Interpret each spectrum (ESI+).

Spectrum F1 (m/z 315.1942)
strong (>30%): 55.0536 [C4H7+] 67.0553 69.0703 [C5H9+] 93.0702 [C7H9+] 105.0710 107.0849 [C8H11+] 119.0862 [C9H11+] 120.0874 121.0641 [C8H9O+] 123.1173 [C9H15+] 135.0814 [C9H11O+] 135.1175 [C10H15+] 137.0961 [C9H13O+] 145.1013 [C11H13+] 147.0806 [C10H11O+] 159.1156 171.1154 175.1116 [C12H15O+] 185.0945 185.1323 [C14H17+] 195.1161 [C15H15+] 197.0969 [C14H13O+] 199.1096 221.1323 [C17H17+ (loss of C3H10O3)] 222.1382 227.1083 241.1546
medium (5-30%): 157.0992
Result: The ion is C20H27O3+. Confidence 0.98. Retention time: 7.5 min.

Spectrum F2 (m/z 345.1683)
strong (>30%): 69.0692 [C5H9+] 77.0396 [C6H5+] 83.0133 [C4H3O2+] 93.0686 105.0698 [C8H9+] 107.0846 119.0865 [C9H11+] 125.0224 145.0654 [C10H9O+] 149.0603 [C9H9O2+] 159.0458 162.1385 169.0981 170.1083 [C13H14+•] 173.0579 175.1112 [C12H15O+] 185.0945 187.0747 [C12H11O2+] 189.0934 191.0701 [C11H11O3+] 197.0959 [C14H13O+] 199.0744 199.1124 [C14H15O+] 203.1051 213.0890 216.1178 275.1165 285.1514
Result: The ion is C20H25O5+. Confidence 1.00. Retention time: 7.5 min.

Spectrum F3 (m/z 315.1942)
strong (>30%): 57.0342 [C3H5O+] 69.0702 [C5H9+] 77.0397 79.0536 [C6H7+] 81.0697 [C6H9+] 83.0490 [C5H7O+] 93.0697 [C7H9+] 95.0497 [C6H7O+] 105.0708 [C8H9+] 107.0868 109.1012 [C8H13+] 119.0861 [C9H11+] 131.0852 [C10H11+] 133.1004 [C10H13+] 135.1178 [C10H15+] 143.0842 145.0643 [C10H9O+] 145.1013 [C11H13+] 147.1172 [C11H15+] 161.0975 171.1181 173.0955 [C12H13O+] 189.0888 213.1280 [C15H17O+]
medium (5-30%): 55.0548 [C4H7+] 91.0542 [C7H7+] 96.0900 159.1163 [C12H15+]
Result: The ion is C20H27O3+. Confidence 0.99. Retention time: 7.5 min.

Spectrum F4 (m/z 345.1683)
strong (>30%): 67.0178 [C4H3O+] 91.0542 [C7H7+] 93.0713 105.0701 [C8H9+] 107.0857 [C8H11+] 119.0850 [C9H11+] 129.0690 [C10H9+] 143.0851 [C11H11+] 149.0606 [C9H9O2+] 171.1163 [C13H15+] 201.1265 227.1067 [C15H15O2+]
medium (5-30%): 65.0386 [C5H5+] 69.0698 [C5H9+] 71.0483 [C4H7O+] 81.0710 95.0856 [C7H11+] 109.0998 125.0220 135.0812 [C9H11O+] 155.0851 [C12H11+] 156.0919 167.0323 175.1119 [C12H15O+] 200.0838 [C13H12O2+•] 205.0876 212.0814 248.1179
Result: The ion is C20H25O5+. Confidence 0.98. Retention time: 7.5 min.

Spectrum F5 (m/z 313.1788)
strong (>30%): 67.0544 [C5H7+] 69.0702 [C5H9+] 95.0861 [C7H11+] 159.0800 [C11H11O+] 173.0965 [C12H13O+] 201.0918 [C13H13O2+] 209.0974
medium (5-30%): 69.0327 [C4H5O+] 81.0692 [C6H9+] 93.0699 [C7H9+] 105.0711 107.0491 [C7H7O+] 109.0641 [C7H9O+] 143.0844 155.0851 [C12H11+] 159.1151 169.1016 [C13H13+] 171.0804 [C12H11O+] 173.1298 183.0820 197.0979 210.1401 [C16H18+•] 211.1110 [C15H15O+] 213.0918 [C14H13O2+] 225.1276 [C16H17O+ (loss of C4H8O2)] 237.1270 [C17H17O+ (loss of C3H8O2)] 239.1062 [C16H15O2+ (loss of C4H10O)] 267.1743 [C19H23O+ (loss of CH2O2)]
Result: The ion is C20H25O3+. Confidence 0.94. Retention time: 7.5 min.

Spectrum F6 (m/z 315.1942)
strong (>30%): 55.0182 [C3H3O+] 67.0545 [C5H7+] 69.0327 [C4H5O+] 69.0696 [C5H9+] 71.0478 79.0533 [C6H7+] 93.0695 [C7H9+] 107.0840 109.0636 109.1003 [C8H13+] 119.0837 125.0946 147.1178 [C11H15+] 154.0778 [C12H10+•] 157.1010 [C12H13+] 159.0816 161.0970 [C11H13O+] 175.1121 [C12H15O+] 185.0580 185.0942 185.1313 195.1182 196.0854 198.0647 208.0874 223.1118 223.1513 239.1432 [C17H19O+ (loss of C3H8O2)]
Result: The ion is C20H27O3+. Confidence 0.99. Retention time: 7.6 min.

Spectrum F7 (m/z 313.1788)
strong (>30%): 55.0545 [C4H7+] 57.0332 [C3H5O+] 67.0534 [C5H7+] 69.0328 [C4H5O+] 93.0702 [C7H9+] 95.0848 [C7H11+] 107.0849 [C8H11+] 121.0998 128.0630 [C10H8+•] 131.0840 133.1013 [C10H13+] 155.0867 157.1022 [C12H13+] 158.0716 159.0812 [C11H11O+] 165.0533 167.0847 [C13H11+] 185.0966 [C13H13O+] 195.1165 [C15H15+] 197.0976 197.1313 201.0904 [C13H13O2+] 203.0738 211.1106 255.1338
medium (5-30%): 153.0694 [C12H9+] 169.0983 173.0949
Result: The ion is C20H25O3+. Confidence 0.91. Retention time: 7.6 min.

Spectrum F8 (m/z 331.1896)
strong (>30%): 55.0539 [C4H7+] 57.0341 [C3H5O+] 67.0551 [C5H7+] 69.0337 [C4H5O+] 69.0700 [C5H9+] 83.0494 [C5H7O+] 91.0542 [C7H7+] 93.0701 [C7H9+] 95.0858 [C7H11+] 105.0702 [C8H9+] 119.0857 [C9H11+] 121.0649 [C8H9O+] 125.0967 [C8H13O+] 155.0864 [C12H11+] 197.0972
medium (5-30%): 107.0862 [C8H11+] 117.0701 [C9H9+] 131.0850 [C10H11+] 133.1005 [C10H13+] 142.0773 [C11H10+•] 143.0846 145.1012 [C11H13+] 146.0735 [C10H10O+•] 157.1013 [C12H13+] 159.0811 [C11H11O+] 159.1176 [C12H15+] 161.0972 173.0977
Result: C20H27O4+; most likely C20H26O4 as [M+H]+. No structure assigned. Confidence 0.83. Retention time: 7.6 min.

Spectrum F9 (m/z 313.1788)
strong (>30%): 55.0541 [C4H7+] 67.0548 [C5H7+] 95.0852 [C7H11+] 105.0704 [C8H9+] 107.0868 109.0639 [C7H9O+] 133.1009 [C10H13+] 145.0995 156.0938 [C12H12+•] 157.1028 159.0808 [C11H11O+] 159.1160 [C12H15+] 173.0967 [C12H13O+] 187.0750 [C12H11O2+] 201.0930 209.0966 [C15H13O+] 215.1052 224.1200 [C16H16O+•] 225.0912 [C15H13O2+ (loss of C5H12O)] 251.1422 [C18H19O+ (loss of C2H6O2)]
medium (5-30%): 69.0690 [C5H9+] 93.0702 [C7H9+] 119.0873 121.0658 [C8H9O+] 181.1014 [C14H13+] 189.0896 225.1296 227.1413
Result: The ion is C20H25O3+. Confidence 0.99. Retention time: 7.6 min.

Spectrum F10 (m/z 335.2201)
strong (>30%): 55.0551 [C4H7+] 67.0548 [C5H7+] 69.0706 [C5H9+] 81.0702 [C6H9+] 83.0852 [C6H11+] 95.0483 [C6H7O+] 99.0441 [C5H7O2+] 105.0709 [C8H9+] 107.0850 [C8H11+] 111.0801 [C7H11O+] 121.1010 [C9H13+] 135.0809 [C9H11O+] 143.0858 [C11H11+] 149.0960 [C10H13O+] 158.1094 [C12H14+•] 159.1174 [C12H15+] 169.1003 [C13H13+]
medium (5-30%): 55.0175 [C3H3O+] 93.0696 [C7H9+] 95.0845 109.0634 129.0696 [C10H9+] 133.1014 [C10H13+] 142.0771 [C11H10+•] 147.1190 161.1339 177.1262 211.1471
Result: C20H31O4+; most likely C20H30O4 as [M+H]+. No structure assigned. Confidence 0.83. Retention time: 7.6 min.

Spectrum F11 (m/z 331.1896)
strong (>30%): 55.0544 [C4H7+] 67.0546 [C5H7+] 69.0341 [C4H5O+] 69.0702 [C5H9+] 79.0540 [C6H7+] 91.0540 [C7H7+] 95.0851 [C7H11+] 105.0700 [C8H9+] 107.0865 [C8H11+] 119.0858 [C9H11+] 121.0646 [C8H9O+] 125.0961 [C8H13O+] 159.0805 [C11H11O+] 161.0959 [C11H13O+] 197.0950 215.1058 [C14H15O2+]
medium (5-30%): 95.0495 [C6H7O+] 117.0703 [C9H9+] 129.0692 [C10H9+] 143.0854 [C11H11+] 145.1008 [C11H13+] 147.0792 157.1010 [C12H13+] 159.1180 169.1003 [C13H13+] 172.0882 [C12H12O+•] 185.0952 [C13H13O+] 193.1017
Result: C20H27O4+; most likely C20H26O4 as [M+H]+. No structure assigned. Confidence 0.81. Retention time: 7.7 min.

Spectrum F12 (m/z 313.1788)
strong (>30%): 55.0185 [C3H3O+] 55.0549 [C4H7+] 67.0545 [C5H7+] 69.0698 [C5H9+] 79.0537 [C6H7+] 81.0697 [C6H9+] 91.0544 [C7H7+] 93.0695 [C7H9+] 95.0496 [C6H7O+] 95.0851 [C7H11+] 105.0690 [C8H9+] 107.0855 [C8H11+] 119.0851 [C9H11+] 133.1009 [C10H13+] 142.0774 [C11H10+•] 145.1015 [C11H13+] 149.0959 [C10H13O+] 155.0847 [C12H11+] 157.1005 [C12H13+] 163.0766 167.0835 171.1173 [C13H15+] 181.0998 183.1161 [C14H15+] 189.0911 [C12H13O2+] 195.1174 [C15H15+] 227.1058 [C15H15O2+ (loss of C5H10O)] 238.1369
Result: Best ion formula, uncertain: C20H25O3+. Confidence 0.81. Retention time: 7.7 min.

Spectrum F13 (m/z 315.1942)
strong (>30%): 67.0545 [C5H7+] 69.0705 [C5H9+] 79.0534 [C6H7+] 81.0684 84.0534 85.0285 [C4H5O2+] 85.0646 [C5H9O+] 93.0706 [C7H9+] 95.0852 [C7H11+] 105.0701 [C8H9+] 119.0865 [C9H11+] 121.0633 127.0537 [C10H7+] 133.1019 [C10H13+] 143.0863 [C11H11+] 147.1151 151.0758 [C9H11O2+] 155.0854 [C12H11+] 157.1034 159.0800 [C11H11O+] 161.0586 161.0977 171.1157 172.0886 [C12H12O+•] 173.1308 192.0921 193.1037 203.1072 [C13H15O2+]
Result: The ion is C20H27O3+. Confidence 0.98. Retention time: 7.7 min.

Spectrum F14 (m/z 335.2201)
strong (>30%): 55.0545 [C4H7+] 81.0700 [C6H9+] 91.0545 [C7H7+] 93.0695 [C7H9+] 95.0851 [C7H11+] 97.0648 [C6H9O+] 99.0443 [C5H7O2+] 105.0701 [C8H9+] 107.0841 111.0790 119.0850 [C9H11+] 121.1000 131.0852 [C10H11+] 135.0800 [C9H11O+] 141.0687 143.0862 [C11H11+] 147.1173 [C11H15+] 149.0946 153.0684 156.0935 [C12H12+•] 157.1017 [C12H13+] 158.0039 161.0600 [C10H9O2+] 163.1118 [C11H15O+] 177.1264 183.1170 [C14H15+] 213.1595
medium (5-30%): 83.0490 [C5H7O+]
Result: C20H31O4+; most likely C20H30O4 as [M+H]+. No structure assigned. Confidence 0.93. Retention time: 7.7 min.

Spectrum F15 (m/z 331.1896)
strong (>30%): 55.0550 [C4H7+] 57.0337 [C3H5O+] 67.0545 [C5H7+] 69.0336 [C4H5O+] 69.0701 [C5H9+] 79.0547 [C6H7+] 91.0542 [C7H7+] 93.0699 [C7H9+] 95.0853 [C7H11+] 105.0702 [C8H9+] 107.0854 [C8H11+] 109.1014 [C8H13+] 119.0855 [C9H11+] 121.0645 [C8H9O+] 125.0958 [C8H13O+] 131.0853 [C10H11+] 133.1001 157.1013 [C12H13+] 159.0800 [C11H11O+] 161.0955 [C11H13O+] 173.0949 183.1170 [C14H15+] 197.0959 [C14H13O+] 211.1104
medium (5-30%): 155.0849 [C12H11+] 189.0907 [C12H13O2+] 193.1011 201.0904 [C13H13O2+]
Result: C20H27O4+; most likely C20H26O4 as [M+H]+. No structure assigned. Confidence 0.83. Retention time: 7.7 min.

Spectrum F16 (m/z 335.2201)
strong (>30%): 55.0545 [C4H7+] 67.0545 [C5H7+] 93.0699 [C7H9+] 95.0860 [C7H11+] 105.0694 [C8H9+] 107.0866 119.0846 [C9H11+] 121.0997 131.0857 [C10H11+] 135.0807 [C9H11O+] 145.1014 [C11H13+] 156.0924 [C12H12+•]
medium (5-30%): 69.0350 81.0698 [C6H9+] 83.0475 83.0863 [C6H11+] 99.0435 [C5H7O2+] 108.0922 109.1000 125.0586 133.1006 [C10H13+] 135.1148 157.0993 163.1105 170.1098 [C13H14+•] 171.1166 [C13H15+] 173.1327 [C13H17+] 199.1114
Result: The ion is C20H31O4+. Confidence 1.00. Retention time: 7.7 min.

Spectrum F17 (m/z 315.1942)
strong (>30%): 67.0532 69.0333 [C4H5O+] 69.0707 [C5H9+] 81.0708 [C6H9+] 91.0554 93.0704 [C7H9+] 95.0858 [C7H11+] 105.0698 [C8H9+] 107.0858 [C8H11+] 109.1022 [C8H13+] 119.0857 [C9H11+] 157.1021 [C12H13+] 161.0942 183.1175 [C14H15+] 199.1114 [C14H15O+]
medium (5-30%): 55.0540 [C4H7+] 121.0650 [C8H9O+] 123.1157 145.0640 [C10H9O+] 145.0996 147.1157 155.0881 165.0700 [C13H9+] 169.0981 181.1002 189.0904 [C12H13O2+] 211.1114 [C15H15O+] 217.1238
Result: The ion is C20H27O3+. Confidence 1.00. Retention time: 7.7 min.
Ranked candidates: 4-Oxoretinoic acid, CC(C=CC1=C(C)C(=O)CCC1(C)C)=CC=CC(C)=CC(=O)O as [M+H]+, p=6%; dihydroxyretinoate, CC(C=CC1=C(C)C(O)CCC1(C)CO)=CC=CC(C)=CC(=O)O as [M+H-H2O]+, p=5%; something else, p=89%

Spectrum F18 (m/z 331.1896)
strong (>30%): 55.0545 [C4H7+] 67.0544 [C5H7+] 69.0705 [C5H9+] 91.0546 [C7H7+] 93.0700 [C7H9+] 95.0858 [C7H11+] 105.0703 [C8H9+] 107.0854 [C8H11+] 119.0860 [C9H11+] 125.0959 131.0854 [C10H11+] 133.1007 [C10H13+] 143.0852 [C11H11+] 155.0851 [C12H11+] 161.0956 [C11H13O+] 183.1167 [C14H15+]
medium (5-30%): 69.0334 [C4H5O+] 79.0540 [C6H7+] 81.0703 [C6H9+] 121.0648 [C8H9O+] 121.1010 [C9H13+] 145.1012 [C11H13+] 147.0798 [C10H11O+] 159.0808 [C11H11O+] 173.0954 [C12H13O+] 181.1015 185.0965 [C13H13O+] 197.0963 [C14H13O+]
Result: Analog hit: 9-hydroxy-1,4a-dimethyl-7-propan-2-yl-2,3,4,9,10,10a-hexahydrophenanthrene-1-carboxylic acid | CC(C)c1ccc2c(c1)C(O)CC1C(C)(C(=O)O)CCCC21C | [M+H]+ | delta +13.9793 | +O -H2. Ion C20H27O4+, neutral C20H26O4. The scaffold is a hypothesis. Retention time: 7.7 min.

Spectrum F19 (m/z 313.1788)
strong (>30%): 55.0541 [C4H7+] 67.0550 [C5H7+] 69.0333 [C4H5O+] 69.0700 [C5H9+] 79.0545 [C6H7+] 81.0708 [C6H9+] 91.0547 [C7H7+] 95.0856 [C7H11+] 105.0696 [C8H9+] 121.1010 [C9H13+] 129.0704 [C10H9+] 131.0848 [C10H11+] 133.1019 [C10H13+] 155.0854 [C12H11+] 157.1011 [C12H13+] 165.0697 [C13H9+] 169.1016 [C13H13+] 181.0989 189.0904 [C12H13O2+] 197.1318 [C15H17+] 209.0959 [C15H13O+] 225.1293
medium (5-30%): 143.0855 [C11H11+] 179.0855 [C14H11+] 182.1084 [C14H14+•] 183.1163 [C14H15+] 187.0760 [C12H11O2+] 239.1066 [C16H15O2+ (loss of C4H10O)]
Result: The ion is C20H25O3+. Confidence 1.00. Retention time: 7.7 min.

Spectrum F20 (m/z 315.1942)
strong (>30%): 55.0537 [C4H7+] 67.0549 [C5H7+] 69.0337 [C4H5O+] 69.0703 [C5H9+] 71.0483 [C4H7O+] 81.0704 [C6H9+] 85.0283 [C4H5O2+] 95.0852 [C7H11+] 107.0854 [C8H11+] 119.0856 [C9H11+] 121.1004 [C9H13+] 129.0695 [C10H9+] 133.1019 [C10H13+] 143.0852 [C11H11+] 146.0712 147.0791 157.1000 159.0808 [C11H11O+] 171.1168 [C13H15+] 173.0963 [C12H13O+] 175.1120 [C12H15O+] 179.0720 183.1158 185.0947 189.0927 199.1105 199.1464 213.1289
Result: The ion is C20H27O3+. Confidence 0.98. Retention time: 7.7 min.

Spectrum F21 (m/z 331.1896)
strong (>30%): 55.0545 [C4H7+] 57.0334 [C3H5O+] 67.0546 [C5H7+] 69.0335 [C4H5O+] 69.0701 [C5H9+] 91.0540 [C7H7+] 93.0703 [C7H9+] 95.0855 [C7H11+] 105.0701 [C8H9+] 107.0856 [C8H11+] 125.0962 [C8H13O+] 155.0860 [C12H11+] 159.0809 [C11H11O+] 161.0966 [C11H13O+] 189.0912 [C12H13O2+] 211.1116 [C15H15O+]
medium (5-30%): 79.0544 [C6H7+] 81.0703 [C6H9+] 119.0856 [C9H11+] 121.1012 [C9H13+] 133.1012 [C10H13+] 143.0852 [C11H11+] 147.0807 [C10H11O+] 167.0856 [C13H11+] 173.0963 [C12H13O+] 187.0754 [C12H11O2+] 193.1006 215.1069 [C14H15O2+]
Result: Best ion formula, uncertain: C20H27O4+. Confidence 0.88. Retention time: 7.7 min.

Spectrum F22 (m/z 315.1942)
strong (>30%): 55.0544 [C4H7+] 67.0547 [C5H7+] 69.0335 [C4H5O+] 69.0704 [C5H9+] 81.0702 [C6H9+] 93.0698 [C7H9+] 107.0857 [C8H11+] 142.0783 [C11H10+•] 143.0854 [C11H11+] 157.1008 [C12H13+] 161.0957 [C11H13O+] 171.1172 [C13H15+] 173.0971 [C12H13O+] 199.1122 [C14H15O+] 203.1076 [C13H15O2+] 213.1275 [C15H17O+]
medium (5-30%): 79.0548 [C6H7+] 91.0536 [C7H7+] 109.1006 [C8H13+] 121.1011 [C9H13+] 145.1007 [C11H13+] 156.0932 [C12H12+•] 163.0745 [C10H11O2+] 167.0848 [C13H11+] 169.1001 174.1032 [C12H14O+•] 212.1183 217.1223 [C14H17O2+ (loss of C6H10O)]
Result: The ion is C20H27O3+. Confidence 1.00. Retention time: 7.7 min.
Ranked candidates for C20H26O3 [M+H]+: 4-Oxoretinoic acid, CC(C=CC1=C(C)C(=O)CCC1(C)C)=CC=CC(C)=CC(=O)O, p=16%; something else, p=84%

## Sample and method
Sample origin: Sandwithia guyanensis
Instrument: 6520 Quadrupole Time-of-Flight LC/MS
Preparation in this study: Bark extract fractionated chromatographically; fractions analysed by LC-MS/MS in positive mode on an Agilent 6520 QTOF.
Run details: material: bark; fraction: F9
Dataset: Sandwithia guyanensis extract and fractions
